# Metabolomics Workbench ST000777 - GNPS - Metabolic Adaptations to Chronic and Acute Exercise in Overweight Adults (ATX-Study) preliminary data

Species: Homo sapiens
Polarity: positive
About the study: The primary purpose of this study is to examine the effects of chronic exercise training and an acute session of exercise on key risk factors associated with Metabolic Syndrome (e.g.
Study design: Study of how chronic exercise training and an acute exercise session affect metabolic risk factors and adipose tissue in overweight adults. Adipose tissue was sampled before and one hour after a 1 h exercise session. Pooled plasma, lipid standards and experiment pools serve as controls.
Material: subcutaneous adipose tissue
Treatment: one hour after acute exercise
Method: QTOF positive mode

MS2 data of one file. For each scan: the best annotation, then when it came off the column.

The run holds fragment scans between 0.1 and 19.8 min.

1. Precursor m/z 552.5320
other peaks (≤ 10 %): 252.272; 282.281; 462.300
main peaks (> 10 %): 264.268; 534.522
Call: ceramide; Cer 18:1;O2/17:0; C35H69NO3; [M+H]+. Double-bond positions are not determined. RT 467 s.
Fragment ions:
  264.268 C18H34N+
  282.281 C18H36NO+
  534.522 C35H68NO2+

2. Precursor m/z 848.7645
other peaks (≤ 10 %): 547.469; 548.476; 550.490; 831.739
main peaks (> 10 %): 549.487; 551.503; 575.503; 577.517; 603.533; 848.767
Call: [M+NH4]+ of TG 50:2, C53H98O6 (rule-based lipid annotation). RT 687 s.
Fragment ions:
  549.487 C35H65O4+
  551.503 C35H67O4+
  575.503 C37H67O4+
  577.517 C37H69O4+
  603.533 C39H71O4+
  831.739 C53H99O6+
  848.767 C53H102NO6+ (precursor)

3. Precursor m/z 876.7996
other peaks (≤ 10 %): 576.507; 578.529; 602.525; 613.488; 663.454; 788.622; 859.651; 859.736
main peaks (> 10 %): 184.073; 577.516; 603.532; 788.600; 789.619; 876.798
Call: [M+NH4]+ of TG 52:2, C55H102O6 (rule-based lipid annotation). RT 453 s.
Fragment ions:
  603.532 C39H71O4+
  876.798 C55H106NO6+ (precursor)

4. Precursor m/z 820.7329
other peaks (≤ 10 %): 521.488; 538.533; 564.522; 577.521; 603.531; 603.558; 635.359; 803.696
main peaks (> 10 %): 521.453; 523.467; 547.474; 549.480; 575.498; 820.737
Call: Level 3: TG 48:2 | C51H94O6 | [M+NH4]+. RT 658 s.
Fragment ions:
  547.474 C35H63O4+
  577.521 C37H69O4+
  603.558 C36H75O6+
  820.737 C51H98NO6+ (precursor)

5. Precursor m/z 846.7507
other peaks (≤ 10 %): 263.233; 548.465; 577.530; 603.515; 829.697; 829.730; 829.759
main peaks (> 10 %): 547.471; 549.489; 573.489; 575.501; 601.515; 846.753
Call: Lipid: TG 50:3 (C53H96O6, [M+NH4]+). RT 1095 s.
Fragment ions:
  547.471 C35H63O4+
  548.465 C34H62NO4+
  549.489 C35H65O4+
  573.489 C37H65O4+
  575.501 C37H67O4+
  829.730 C53H97O6+
  846.753 C53H100NO6+ (precursor)
